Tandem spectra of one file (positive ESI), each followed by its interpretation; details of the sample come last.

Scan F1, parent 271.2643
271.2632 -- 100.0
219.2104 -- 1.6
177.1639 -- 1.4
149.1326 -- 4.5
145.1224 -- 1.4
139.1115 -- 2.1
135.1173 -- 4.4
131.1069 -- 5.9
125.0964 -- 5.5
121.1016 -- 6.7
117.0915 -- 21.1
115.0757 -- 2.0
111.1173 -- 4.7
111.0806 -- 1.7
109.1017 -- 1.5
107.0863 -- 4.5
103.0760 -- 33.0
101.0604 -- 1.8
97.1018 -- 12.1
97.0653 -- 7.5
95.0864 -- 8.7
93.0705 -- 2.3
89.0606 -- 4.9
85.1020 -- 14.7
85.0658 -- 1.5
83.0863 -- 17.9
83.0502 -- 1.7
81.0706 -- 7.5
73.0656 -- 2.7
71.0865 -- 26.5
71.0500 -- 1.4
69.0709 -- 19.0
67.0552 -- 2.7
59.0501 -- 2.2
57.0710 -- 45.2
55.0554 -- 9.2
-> Ion C17H35O2+, likely [M+H]+ of C17H34O2; structure open. Confidence 0.99. RT 23.1 min.
Chance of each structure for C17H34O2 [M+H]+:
Methyl hexadecanoate, CCCCCCCCCCCCCCCC(=O)OC 38%
not listed 62%
Assigned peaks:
271.2632: precursor
149.1326: C11H17+ (C6H18O2 lost)
135.1173: C10H15+ (C7H20O2 lost)
131.1069: C7H15O2+ (C10H20 lost)
125.0964: C8H13O+ (C9H22O lost)
121.1016: C9H13+ (C8H22O2 lost)
117.0915: C6H13O2+ (C11H22 lost)
115.0757: C6H11O2+ (C11H24 lost)
111.1173: C8H15+ (C9H20O2 lost)
107.0863: C8H11+ (C9H24O2 lost)
103.0760: C5H11O2+ (C12H24 lost)
97.1018: C7H13+ (C10H22O2 lost)
97.0653: C6H9O+ (C11H26O lost)
95.0864: C7H11+ (C10H24O2 lost)
93.0705: C7H9+ (C10H26O2 lost)
85.1020: C6H13+ (C11H22O2 lost)
83.0863: C6H11+ (C11H24O2 lost)
81.0706: C6H9+ (C11H26O2 lost)
73.0656: C4H9O+ (C13H26O lost)
71.0865: C5H11+
69.0709: C5H9+
67.0552: C5H7+
59.0501: C3H7O+
57.0710: C4H9+
55.0554: C4H7+

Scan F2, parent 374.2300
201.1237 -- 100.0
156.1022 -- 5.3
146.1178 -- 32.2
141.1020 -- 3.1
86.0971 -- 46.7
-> Ion C17H32N3O6+, likely [M+H]+ of C17H31N3O6; structure open. Likely class: Polypeptides. Confidence 1.00. RT 23.0 min.
Assigned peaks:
201.1237: C9H17N2O3+ (C8H15NO3 lost)
156.1022: C8H14NO2+
146.1178: C7H16NO2+
86.0971: C5H12N+

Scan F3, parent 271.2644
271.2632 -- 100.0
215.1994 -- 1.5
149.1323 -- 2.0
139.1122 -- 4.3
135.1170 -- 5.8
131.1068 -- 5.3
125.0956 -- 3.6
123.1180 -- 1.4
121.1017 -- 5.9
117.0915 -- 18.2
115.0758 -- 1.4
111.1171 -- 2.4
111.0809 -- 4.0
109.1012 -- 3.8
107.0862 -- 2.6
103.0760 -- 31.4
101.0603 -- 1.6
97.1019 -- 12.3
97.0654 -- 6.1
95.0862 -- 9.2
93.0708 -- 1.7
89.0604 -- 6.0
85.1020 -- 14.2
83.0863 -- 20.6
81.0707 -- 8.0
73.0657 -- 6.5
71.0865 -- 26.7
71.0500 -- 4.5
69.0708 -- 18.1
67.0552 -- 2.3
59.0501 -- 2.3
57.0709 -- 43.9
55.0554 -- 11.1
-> Ion C17H35O2+, likely [M+H]+ of C17H34O2; structure open. Confidence 0.99. RT 23.1 min.
Chance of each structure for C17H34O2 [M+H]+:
Methyl hexadecanoate, CCCCCCCCCCCCCCCC(=O)OC 38%
not listed 62%
Assigned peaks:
271.2632: precursor
139.1122: C9H15O+ (C8H20O lost)
135.1170: C10H15+ (C7H20O2 lost)
131.1068: C7H15O2+ (C10H20 lost)
121.1017: C9H13+ (C8H22O2 lost)
117.0915: C6H13O2+ (C11H22 lost)
111.1171: C8H15+ (C9H20O2 lost)
111.0809: C7H11O+ (C10H24O lost)
109.1012: C8H13+ (C9H22O2 lost)
107.0862: C8H11+ (C9H24O2 lost)
103.0760: C5H11O2+ (C12H24 lost)
97.1019: C7H13+ (C10H22O2 lost)
97.0654: C6H9O+ (C11H26O lost)
95.0862: C7H11+ (C10H24O2 lost)
85.1020: C6H13+ (C11H22O2 lost)
83.0863: C6H11+ (C11H24O2 lost)
81.0707: C6H9+ (C11H26O2 lost)
73.0657: C4H9O+ (C13H26O lost)
71.0865: C5H11+
71.0500: C4H7O+
69.0708: C5H9+
67.0552: C5H7+
59.0501: C3H7O+
57.0709: C4H9+
55.0554: C4H7+

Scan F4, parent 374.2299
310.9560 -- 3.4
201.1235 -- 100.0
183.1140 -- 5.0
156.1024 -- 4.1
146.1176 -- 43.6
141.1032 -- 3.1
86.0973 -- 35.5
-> No confident match or formula. RT 23.1 min.

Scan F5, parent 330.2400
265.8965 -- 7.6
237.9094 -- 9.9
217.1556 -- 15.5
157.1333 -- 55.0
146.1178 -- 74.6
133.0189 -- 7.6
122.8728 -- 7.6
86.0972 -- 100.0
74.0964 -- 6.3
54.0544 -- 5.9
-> Ion C16H32N3O4+, likely [M+H]+ of C16H31N3O4; structure open. Confidence 0.96. RT 23.0 min.
Assigned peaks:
217.1556: C10H21N2O3+ (C6H11NO lost)
146.1178: C7H16NO2+ (C9H16N2O2 lost)
86.0972: C5H12N+
74.0964: C4H12N+

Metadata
Organism or sample type: Streptomyces coelicolor
Instrument: Diones UltiMate 3000
Preparation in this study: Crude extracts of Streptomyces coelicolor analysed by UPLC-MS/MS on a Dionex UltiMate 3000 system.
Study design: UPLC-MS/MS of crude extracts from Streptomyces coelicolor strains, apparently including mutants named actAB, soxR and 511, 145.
Title: Streptomyces data August 2019
